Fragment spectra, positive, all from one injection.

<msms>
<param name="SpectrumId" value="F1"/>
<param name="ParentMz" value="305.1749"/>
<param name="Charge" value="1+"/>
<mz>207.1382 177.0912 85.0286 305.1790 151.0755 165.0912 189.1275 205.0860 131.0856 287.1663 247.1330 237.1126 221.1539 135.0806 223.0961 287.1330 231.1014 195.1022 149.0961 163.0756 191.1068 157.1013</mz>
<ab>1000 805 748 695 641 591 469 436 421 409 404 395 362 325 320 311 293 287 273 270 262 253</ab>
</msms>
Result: Unknown. RT = 318 s

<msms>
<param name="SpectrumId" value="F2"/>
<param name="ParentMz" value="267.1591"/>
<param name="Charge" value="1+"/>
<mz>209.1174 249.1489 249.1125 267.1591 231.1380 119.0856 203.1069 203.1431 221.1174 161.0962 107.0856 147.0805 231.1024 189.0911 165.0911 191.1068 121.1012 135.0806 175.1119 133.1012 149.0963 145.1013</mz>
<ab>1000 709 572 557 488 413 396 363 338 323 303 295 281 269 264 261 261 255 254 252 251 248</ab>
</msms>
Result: Ion formula C15H23O4+; adduct and structure open. RT = 320 s.
Peak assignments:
  267.1591 C15H23O4+ precursor
  249.1489 C15H21O3+ loss of H2O
  231.1380 C15H19O2+ loss of 2 H2O
  221.1174 C13H17O3+ loss of C2H6O
  209.1174 C12H17O3+ loss of C3H6O
  203.1431 C14H19O+ loss of CH2O2 + H2O
  203.1069 C13H15O2+ loss of C2H8O2
  191.1068 C12H15O2+ loss of C3H8O2
  189.0911 C12H13O2+ loss of C3H10O2
  175.1119 C12H15O+ loss of C3H8O3
  165.0911 C10H13O2+
  161.0962 C11H13O+
  149.0963 C10H13O+
  147.0805 C10H11O+
  145.1013 C11H13+
  135.0806 C9H11O+
  133.1012 C10H13+
  121.1012 C9H13+
  119.0856 C9H11+
  107.0856 C8H11+
Possible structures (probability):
  Dihydroartemisinin, CC1CCC2C(C)C(O)OC3OC4(C)CCC1C32OO4 as [M+H-H2O]+: 0.05
  CC1=COC2OC3(C)CCC4C(C)CCC1C24OO3 as [M+H]+: 0.05
  something else: 0.90

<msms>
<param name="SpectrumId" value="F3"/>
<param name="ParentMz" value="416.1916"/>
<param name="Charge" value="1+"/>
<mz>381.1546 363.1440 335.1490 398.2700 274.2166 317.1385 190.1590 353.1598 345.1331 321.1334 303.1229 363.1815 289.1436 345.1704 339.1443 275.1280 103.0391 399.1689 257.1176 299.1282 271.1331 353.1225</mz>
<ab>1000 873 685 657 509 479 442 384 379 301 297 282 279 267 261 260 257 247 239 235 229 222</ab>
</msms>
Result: Ion formula C19H30NO9+; adduct and structure open. RT = 320 s.
Peak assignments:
  381.1546 C19H25O8+ loss of H2O + NH3
  363.1440 C19H23O7+ loss of 2 H2O + NH3
  353.1598 C18H25O7+ loss of CH5NO2
  353.1225 C17H21O8+ loss of C2H9NO
  345.1331 C19H21O6+ loss of H9NO3
  339.1443 C17H23O7+ loss of C2H7NO2
  335.1490 C18H23O6+ loss of CH7NO3
  321.1334 C17H21O6+ loss of C2H9NO3
  317.1385 C18H21O5+ loss of CH9NO4
  303.1229 C17H19O5+
  299.1282 C18H19O4+
  289.1436 C17H21O4+
  275.1280 C16H19O4+
  271.1331 C17H19O3+
  257.1176 C16H17O3+
  190.1590 C13H20N+
  103.0391 C4H7O3+

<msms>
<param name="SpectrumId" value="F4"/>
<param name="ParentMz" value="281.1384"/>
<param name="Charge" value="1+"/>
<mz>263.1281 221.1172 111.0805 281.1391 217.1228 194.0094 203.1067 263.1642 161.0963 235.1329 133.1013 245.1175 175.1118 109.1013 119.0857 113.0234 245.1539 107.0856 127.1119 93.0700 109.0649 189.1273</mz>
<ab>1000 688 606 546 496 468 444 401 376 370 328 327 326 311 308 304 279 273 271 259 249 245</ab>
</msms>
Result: Ion formula C15H21O5+; adduct and structure open. RT = 321 s.
Peak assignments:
  281.1391 C15H21O5+ precursor
  263.1281 C15H19O4+ loss of H2O
  245.1175 C15H17O3+ loss of 2 H2O
  235.1329 C14H19O3+ loss of CH2O2
  221.1172 C13H17O3+ loss of C2H4O2
  217.1228 C14H17O2+ loss of CH2O2 + H2O
  203.1067 C13H15O2+ loss of C2H6O3
  189.1273 C13H17O+ loss of C2H4O4
  175.1118 C12H15O+
  161.0963 C11H13O+
  133.1013 C10H13+
  127.1119 C8H15O+
  119.0857 C9H11+
  113.0234 C5H5O3+
  111.0805 C7H11O+
  109.1013 C8H13+
  109.0649 C7H9O+
  107.0856 C8H11+
  93.0700 C7H9+

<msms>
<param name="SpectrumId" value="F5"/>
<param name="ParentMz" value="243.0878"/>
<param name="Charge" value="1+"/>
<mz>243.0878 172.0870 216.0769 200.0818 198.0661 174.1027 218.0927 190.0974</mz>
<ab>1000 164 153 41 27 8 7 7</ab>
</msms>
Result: lumichrome, C12H10N4O2, [M+H]+, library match (level 2). SMILES Cc1cc2nc3nc(O)nc(O)c3nc2cc1C No standard was run, so an isomer is possible. (Organoheterocyclic compounds > Pteridines and derivatives). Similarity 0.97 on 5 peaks. RT = 321 s.
Peak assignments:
  243.0878 C12H11N4O2+ precursor
  216.0769 C11H10N3O2+ loss of HCN
  200.0818 C11H10N3O+ loss of HNCO
  198.0661 C11H8N3O+ loss of CH3NO
  172.0870 C10H10N3+ loss of C2HNO2

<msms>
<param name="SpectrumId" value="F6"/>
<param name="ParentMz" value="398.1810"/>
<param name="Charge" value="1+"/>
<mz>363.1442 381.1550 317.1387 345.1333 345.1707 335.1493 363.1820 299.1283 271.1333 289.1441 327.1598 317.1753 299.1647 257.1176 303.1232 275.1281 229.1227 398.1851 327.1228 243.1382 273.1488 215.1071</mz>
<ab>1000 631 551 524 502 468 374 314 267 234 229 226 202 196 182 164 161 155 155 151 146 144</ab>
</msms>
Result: Likely formula C19H24O8 ([M+NH4]+, ion C19H28NO8+). RT = 323 s.
Peak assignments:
  398.1851 C19H28NO8+ precursor
  381.1550 C19H25O8+ loss of NH3
  363.1442 C19H23O7+ loss of H2O + NH3
  345.1333 C19H21O6+ loss of 2 H2O + NH3
  335.1493 C18H23O6+ loss of CH5NO2
  327.1228 C19H19O5+ loss of H9NO3
  317.1387 C18H21O5+ loss of CH7NO3
  303.1232 C17H19O5+ loss of C2H9NO3
  299.1283 C18H19O4+ loss of CH9NO4
  289.1441 C17H21O4+
  275.1281 C16H19O4+
  273.1488 C17H21O3+
  271.1333 C17H19O3+
  257.1176 C16H17O3+
  243.1382 C16H19O2+
  229.1227 C15H17O2+
  215.1071 C14H15O2+

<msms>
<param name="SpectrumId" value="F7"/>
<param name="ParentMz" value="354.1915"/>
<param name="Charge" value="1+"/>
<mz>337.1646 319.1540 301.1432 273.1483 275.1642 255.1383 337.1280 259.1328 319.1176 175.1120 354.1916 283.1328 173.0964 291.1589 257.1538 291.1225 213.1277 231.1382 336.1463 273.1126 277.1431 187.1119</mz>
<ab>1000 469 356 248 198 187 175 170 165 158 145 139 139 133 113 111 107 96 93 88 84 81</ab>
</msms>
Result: Ion formula C18H28NO6+; adduct and structure open. RT = 325 s.
Peak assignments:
  354.1916 C18H28NO6+ precursor
  337.1646 C18H25O6+ loss of NH3
  319.1540 C18H23O5+ loss of H2O + NH3
  301.1432 C18H21O4+ loss of 2 H2O + NH3
  291.1589 C17H23O4+ loss of CH5NO2
  291.1225 C16H19O5+ loss of C2H9NO
  283.1328 C18H19O3+ loss of H9NO3
  277.1431 C16H21O4+ loss of C2H7NO2
  275.1642 C17H23O3+ loss of CH5NO3
  273.1483 C17H21O3+ loss of CH7NO3
  273.1126 C16H17O4+ loss of C2H11NO2
  259.1328 C16H19O3+ loss of C2H9NO3
  257.1538 C17H21O2+ loss of CH7NO4
  255.1383 C17H19O2+ loss of CH9NO4
  231.1382 C15H19O2+
  213.1277 C15H17O+
  187.1119 C13H15O+
  175.1120 C12H15O+
  173.0964 C12H13O+

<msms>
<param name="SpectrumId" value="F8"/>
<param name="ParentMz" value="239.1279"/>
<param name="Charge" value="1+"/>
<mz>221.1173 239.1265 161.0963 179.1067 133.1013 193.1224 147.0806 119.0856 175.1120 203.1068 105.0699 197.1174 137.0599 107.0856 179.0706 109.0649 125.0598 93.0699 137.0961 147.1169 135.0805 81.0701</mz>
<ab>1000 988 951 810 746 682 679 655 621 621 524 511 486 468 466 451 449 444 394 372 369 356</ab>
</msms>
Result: Level 3: related to the [M+H-H2O]+ ion of artemisinin, CC1CCC2C(C)C(=O)OC3OC4(C)CCC1C32OO4, with -C2H2 (-26.0157 Da). That gives C13H19O4+. The link is tentative. RT = 326 s.
Peak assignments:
  239.1265 C13H19O4+ precursor
  221.1173 C13H17O3+ loss of H2O
  203.1068 C13H15O2+ loss of 2 H2O
  193.1224 C12H17O2+ loss of CH2O2
  179.1067 C11H15O2+ loss of C2H4O2
  175.1120 C12H15O+ loss of CH2O2 + H2O
  161.0963 C11H13O+ loss of C2H6O3
  147.1169 C11H15+ loss of C2H4O4
  147.0806 C10H11O+ loss of C3H8O3
  137.0961 C9H13O+
  135.0805 C9H11O+
  133.1013 C10H13+
  125.0598 C7H9O2+
  119.0856 C9H11+
  109.0649 C7H9O+
  107.0856 C8H11+
  105.0699 C8H9+
  93.0699 C7H9+
  81.0701 C6H9+

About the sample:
Source given for the study: environmental samples
Mass spectrometer: Q Exactive
Preparation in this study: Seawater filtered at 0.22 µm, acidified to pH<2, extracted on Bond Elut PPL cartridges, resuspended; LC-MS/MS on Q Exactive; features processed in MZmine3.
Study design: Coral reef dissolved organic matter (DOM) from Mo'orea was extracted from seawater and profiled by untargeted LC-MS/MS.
Method: Q Exactive LC-MS/MS, PPL extract
Material: seawater DOM (PPL extract)
Setting: coral reef, Mo'orea
Data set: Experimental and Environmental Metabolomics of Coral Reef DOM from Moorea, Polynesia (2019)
